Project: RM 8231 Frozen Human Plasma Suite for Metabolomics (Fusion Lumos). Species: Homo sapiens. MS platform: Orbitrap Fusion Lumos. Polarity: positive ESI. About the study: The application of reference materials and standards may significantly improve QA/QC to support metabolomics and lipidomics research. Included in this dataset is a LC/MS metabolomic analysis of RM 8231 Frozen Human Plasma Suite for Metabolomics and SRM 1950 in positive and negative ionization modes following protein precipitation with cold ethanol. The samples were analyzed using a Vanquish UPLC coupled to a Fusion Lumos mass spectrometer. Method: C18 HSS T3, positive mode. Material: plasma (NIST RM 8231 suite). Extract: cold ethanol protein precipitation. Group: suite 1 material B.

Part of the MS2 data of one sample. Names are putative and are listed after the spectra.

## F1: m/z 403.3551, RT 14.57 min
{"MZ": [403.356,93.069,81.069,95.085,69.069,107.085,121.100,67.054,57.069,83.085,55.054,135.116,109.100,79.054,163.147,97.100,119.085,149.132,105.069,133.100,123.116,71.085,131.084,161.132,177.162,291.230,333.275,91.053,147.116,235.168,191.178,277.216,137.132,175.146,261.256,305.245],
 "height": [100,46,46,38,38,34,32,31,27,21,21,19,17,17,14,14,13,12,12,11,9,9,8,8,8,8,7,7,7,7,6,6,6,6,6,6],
 "label": ["C27H47O2+ (precursor)","C7H9+","C6H9+","C7H11+","C5H9+","C8H11+","C9H13+","C5H7+","C4H9+","C6H11+","C4H7+","C10H15+","C8H13+","C6H7+","C12H19+","C7H13+","C9H11+","C11H17+","C8H9+","C10H13+","C9H15+","C5H11+","C10H11+","C12H17+","C13H21+","C19H31O2+","","C7H7+","C11H15+","C15H23O2+","C14H23+","","C10H17+","C13H19+","C19H33+","C20H33O2+ loss of C7H14"]}
## F2: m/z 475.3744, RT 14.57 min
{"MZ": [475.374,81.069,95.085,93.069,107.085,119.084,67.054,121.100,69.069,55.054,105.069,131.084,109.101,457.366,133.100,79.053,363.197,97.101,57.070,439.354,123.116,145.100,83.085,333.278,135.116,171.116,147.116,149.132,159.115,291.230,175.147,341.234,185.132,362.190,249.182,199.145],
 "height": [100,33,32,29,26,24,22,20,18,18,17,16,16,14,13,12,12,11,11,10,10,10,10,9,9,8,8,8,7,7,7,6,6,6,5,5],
 "label": ["C30H51O4+ (precursor)","C6H9+","C7H11+","C7H9+","C8H11+","C9H11+","C5H7+","C9H13+","C5H9+","C4H7+","C8H9+","C10H11+","C8H13+","","C10H13+","C6H7+","","C7H13+","C4H9+","C30H47O2+ loss of 2 H2O","C9H15+","C11H13+","C6H11+","","C10H15+","C13H15+","C11H15+","C11H17+","C12H15+","C19H31O2+","C13H19+","","","","C16H25O2+",""]}
## F3: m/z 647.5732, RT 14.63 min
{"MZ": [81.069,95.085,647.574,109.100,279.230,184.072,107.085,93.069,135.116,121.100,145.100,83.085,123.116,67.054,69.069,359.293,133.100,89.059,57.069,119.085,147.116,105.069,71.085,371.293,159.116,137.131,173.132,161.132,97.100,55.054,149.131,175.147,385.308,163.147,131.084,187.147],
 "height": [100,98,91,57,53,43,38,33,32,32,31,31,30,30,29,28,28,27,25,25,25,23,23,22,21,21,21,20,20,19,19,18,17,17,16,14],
 "label": ["C6H9+","C7H11+","C45H75O2+ (precursor)","C8H13+","C18H31O2+","","C8H11+","C7H9+","C10H15+","C9H13+","C11H13+","C6H11+","C9H15+","C5H7+","C5H9+","C24H39O2+","C10H13+","","C4H9+","C9H11+","C11H15+","C8H9+","C5H11+","C25H39O2+","C12H15+","C10H17+","C13H17+","C12H17+","C7H13+","C4H7+","C11H17+","C13H19+","C26H41O2+","C12H19+","C10H11+","C14H19+"]}
## F4: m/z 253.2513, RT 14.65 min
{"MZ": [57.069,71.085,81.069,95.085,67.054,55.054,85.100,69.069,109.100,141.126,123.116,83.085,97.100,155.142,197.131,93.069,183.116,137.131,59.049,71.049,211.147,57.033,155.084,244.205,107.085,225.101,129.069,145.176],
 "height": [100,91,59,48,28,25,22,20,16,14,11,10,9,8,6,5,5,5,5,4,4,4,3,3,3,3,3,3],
 "label": ["C4H9+","C5H11+","C6H9+","C7H11+","C5H7+","C4H7+","C6H13+","C5H9+","C8H13+","","C9H15+","C6H11+","C7H13+","","","C7H9+","","C10H17+","","C4H7O+","","C3H5O+","","","","","",""]}
## F5: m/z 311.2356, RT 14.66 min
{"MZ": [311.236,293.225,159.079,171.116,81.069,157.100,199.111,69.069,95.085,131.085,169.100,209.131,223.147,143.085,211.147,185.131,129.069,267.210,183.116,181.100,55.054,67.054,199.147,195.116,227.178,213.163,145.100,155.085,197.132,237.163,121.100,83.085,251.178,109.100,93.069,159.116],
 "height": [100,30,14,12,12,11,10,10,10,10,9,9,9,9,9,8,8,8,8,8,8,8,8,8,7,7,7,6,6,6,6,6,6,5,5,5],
 "label": ["C22H31O+ (precursor)","C22H29+ loss of H2O","C11H11O+","C13H15+","C6H9+","C12H13+","C14H15O+","C5H9+","C7H11+","C10H11+","C13H13+","C16H17+","C17H19+ loss of C5H12O","C11H11+","C16H19+","C14H17+","C10H9+","C20H27+ loss of C2H4O","C14H15+","C14H13+","C4H7+","C5H7+","C15H19+","C15H15+","C17H23+ loss of C5H8O","C16H21+ loss of C6H10O","C11H13+","C12H11+","C15H17+","C18H21+ loss of C4H10O","C9H13+","C6H11+","C19H23+ loss of C3H8O","C8H13+","C7H9+","C12H15+"]}
## F6: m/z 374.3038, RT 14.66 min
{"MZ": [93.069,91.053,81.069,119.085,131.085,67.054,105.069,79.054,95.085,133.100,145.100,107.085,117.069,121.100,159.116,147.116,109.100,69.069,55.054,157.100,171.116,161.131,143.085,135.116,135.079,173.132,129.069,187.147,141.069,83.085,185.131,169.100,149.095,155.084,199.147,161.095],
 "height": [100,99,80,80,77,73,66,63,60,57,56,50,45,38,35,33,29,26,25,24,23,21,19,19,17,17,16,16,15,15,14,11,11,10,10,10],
 "label": ["C7H9+","C7H7+","C6H9+","C9H11+","C10H11+","C5H7+","C8H9+","C6H7+","C7H11+","C10H13+","C11H13+","C8H11+","C9H9+","C9H13+","C12H15+","C11H15+","C8H13+","C5H9+","C4H7+","C12H13+","C13H15+","C12H17+","C11H11+","C10H15+","C9H11O+","C13H17+","C10H9+","C14H19+","C11H9+","C6H11+","C14H17+","C13H13+","C10H13O+","C12H11+","C15H19+","C11H13O+"]}
## F7: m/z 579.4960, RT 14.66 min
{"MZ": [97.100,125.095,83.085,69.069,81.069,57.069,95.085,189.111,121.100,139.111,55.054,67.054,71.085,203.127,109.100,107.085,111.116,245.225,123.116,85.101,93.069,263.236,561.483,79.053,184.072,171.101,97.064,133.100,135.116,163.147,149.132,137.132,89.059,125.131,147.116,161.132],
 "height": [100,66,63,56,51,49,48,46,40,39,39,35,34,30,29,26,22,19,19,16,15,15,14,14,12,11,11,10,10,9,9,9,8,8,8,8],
 "label": ["C7H13+","C8H13O+","C6H11+","C5H9+","C6H9+","C4H9+","C7H11+","C9H17O4+","C9H13+","C9H15O+","C4H7+","C5H7+","C5H11+","C10H19O4+","C8H13+","C8H11+","C8H15+","C18H29+","C9H15+","C6H13+","C7H9+","C18H31O+","C36H65O4+ loss of H2O","C6H7+","C9H12O4+•","C9H15O3+","C6H9O+","C10H13+","C10H15+","C12H19+","C11H17+","C10H17+","","C9H17+","C11H15+","C12H17+"]}
## F8: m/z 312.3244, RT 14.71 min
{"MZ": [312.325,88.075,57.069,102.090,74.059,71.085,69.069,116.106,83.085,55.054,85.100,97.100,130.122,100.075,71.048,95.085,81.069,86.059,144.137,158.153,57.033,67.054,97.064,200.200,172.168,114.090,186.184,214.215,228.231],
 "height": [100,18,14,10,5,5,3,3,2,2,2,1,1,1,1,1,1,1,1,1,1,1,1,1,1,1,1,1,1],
 "label": ["C20H42NO+ (precursor)","C4H10NO+","C4H9+","C5H12NO+","C3H8NO+","C5H11+","C5H9+","C6H14NO+","C6H11+","C4H7+","C6H13+","C7H13+","C7H16NO+","C5H10NO+","C4H7O+","C7H11+","C6H9+","C4H8NO+","C8H18NO+","","","","","","","","","",""]}
## F9: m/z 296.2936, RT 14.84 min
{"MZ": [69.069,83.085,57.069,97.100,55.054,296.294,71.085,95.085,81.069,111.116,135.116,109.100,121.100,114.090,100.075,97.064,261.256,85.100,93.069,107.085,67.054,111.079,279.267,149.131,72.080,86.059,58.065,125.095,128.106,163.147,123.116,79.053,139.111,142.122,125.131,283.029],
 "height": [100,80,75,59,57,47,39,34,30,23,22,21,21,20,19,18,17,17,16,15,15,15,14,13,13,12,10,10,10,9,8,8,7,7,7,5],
 "label": ["C5H9+","C6H11+","C4H9+","C7H13+","C4H7+","C19H38NO+ (precursor)","C5H11+","C7H11+","C6H9+","C8H15+","C10H15+","C8H13+","C9H13+","C6H12NO+","C5H10NO+","C6H9O+","C19H33+ loss of H2O + NH3","C6H13+","C7H9+","C8H11+","C5H7+","C7H11O+","C19H35O+ loss of NH3","C11H17+","C4H10N+","C4H8NO+","C3H8N+","C8H13O+","C7H14NO+","","C9H15+","C6H7+","C9H15O+","C8H16NO+","C9H17+",""]}
## F10: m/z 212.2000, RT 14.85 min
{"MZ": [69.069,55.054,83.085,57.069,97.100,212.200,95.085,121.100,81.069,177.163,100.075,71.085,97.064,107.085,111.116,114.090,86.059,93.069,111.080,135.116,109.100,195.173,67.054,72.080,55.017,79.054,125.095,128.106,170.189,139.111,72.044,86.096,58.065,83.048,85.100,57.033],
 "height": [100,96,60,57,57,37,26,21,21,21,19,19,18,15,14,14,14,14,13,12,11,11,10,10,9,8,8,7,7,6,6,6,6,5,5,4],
 "label": ["C5H9+","C4H7+","C6H11+","C4H9+","C7H13+","C13H26NO+ (precursor)","C7H11+","","C6H9+","C13H21+ loss of H2O + NH3","C5H10NO+","C5H11+","C6H9O+","C8H11+","C8H15+","C6H12NO+ loss of C7H14","C4H8NO+","C7H9+","C7H11O+","C10H15+ loss of C3H11NO","C8H13+","C13H23O+ loss of NH3","C5H7+","C4H10N+","C3H3O+","C6H7+","C8H13O+ loss of C5H13N","C7H14NO+ loss of C6H12","C11H24N+ loss of C2H2O","C9H15O+ loss of C4H11N","C3H6NO+","C5H12N+","C3H8N+","C5H7O+","C6H13+","C3H5O+"]}
## F11: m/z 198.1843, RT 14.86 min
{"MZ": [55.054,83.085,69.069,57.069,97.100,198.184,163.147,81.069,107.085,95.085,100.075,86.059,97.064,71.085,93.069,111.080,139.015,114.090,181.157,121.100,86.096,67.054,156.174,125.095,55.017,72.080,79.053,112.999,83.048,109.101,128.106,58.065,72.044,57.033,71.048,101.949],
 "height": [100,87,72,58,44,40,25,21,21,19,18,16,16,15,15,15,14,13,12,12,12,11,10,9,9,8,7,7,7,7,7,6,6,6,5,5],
 "label": ["C4H7+","C6H11+","C5H9+","C4H9+","C7H13+","C12H24NO+ (precursor)","C12H19+ loss of H2O + NH3","C6H9+","C8H11+ loss of C4H13NO","C7H11+","C5H10NO+ loss of C7H14","C4H8NO+","C6H9O+","C5H11+","C7H9+","C7H11O+ loss of C5H13N","","C6H12NO+ loss of C6H12","C12H21O+ loss of NH3","C9H13+ loss of C3H11NO","C5H12N+","C5H7+","C10H22N+ loss of C2H2O","C8H13O+ loss of C4H11N","C3H3O+","C4H10N+","C6H7+","","C5H7O+","C8H13+ loss of C4H11NO","C7H14NO+ loss of C5H10","C3H8N+","C3H6NO+","C3H5O+","C4H7O+",""]}
## F12: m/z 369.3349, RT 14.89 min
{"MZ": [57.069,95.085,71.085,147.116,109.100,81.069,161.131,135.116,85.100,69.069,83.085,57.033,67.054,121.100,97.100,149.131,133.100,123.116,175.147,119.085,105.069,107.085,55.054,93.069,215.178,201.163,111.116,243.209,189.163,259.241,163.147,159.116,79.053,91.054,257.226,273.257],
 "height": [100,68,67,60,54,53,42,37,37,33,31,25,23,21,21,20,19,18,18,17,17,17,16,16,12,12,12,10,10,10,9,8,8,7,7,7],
 "label": ["C4H9+","C7H11+","C5H11+","C11H15+","C8H13+","C6H9+","C12H17+","C10H15+","C6H13+","C5H9+","C6H11+","C3H5O+","C5H7+","C9H13+","C7H13+","C11H17+","C10H13+","C9H15+","C13H19+","C9H11+","C8H9+","C8H11+","C4H7+","C7H9+","","C15H21+","C8H15+","","C14H21+","","C12H19+","C12H15+","C6H7+","C7H7+","",""]}

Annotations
F1 (403.3551): The ion is C27H47O2+.
F2 (475.3744): The ion is C30H51O4+.
F3 (647.5732): Formula only (level 4): ion C45H75O2+; adduct uncertain.
F4 (253.2513): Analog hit: stearic acid | CCCCCCCCCCCCCCCCCC(=O)O | [M+H-H2O]+ | delta -14.0157 | -CH2. Ion formula C17H33O+. Treat the relationship as a lead only.
F5 (311.2356): The ion is C22H31O+. Estimated probability 0.99.
F6 (374.3038): The ion is C24H40NO2+. Estimated probability 0.99.
F7 (579.4960): Tentative composition C36H67O5+. Another ion of the same compound would help confirm this. Estimated probability 0.83.
F8 (312.3244): The ion is C20H42NO+.
F9 (296.2936): The ion is C19H38NO+. Class: Fatty Acyls. Estimated probability 1.00.
F10 (212.2000): The ion is C13H26NO+. Estimated probability 1.00.
F11 (198.1843): The ion is C12H24NO+. Estimated probability 1.00.
Ranked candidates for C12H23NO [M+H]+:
  Azacyclotridecan-2-one, O=C1CCCCCCCCCCCN1 44%
  something else 56%
F12 (369.3349): Tentative composition C23H45O3+. Estimated probability 0.54.
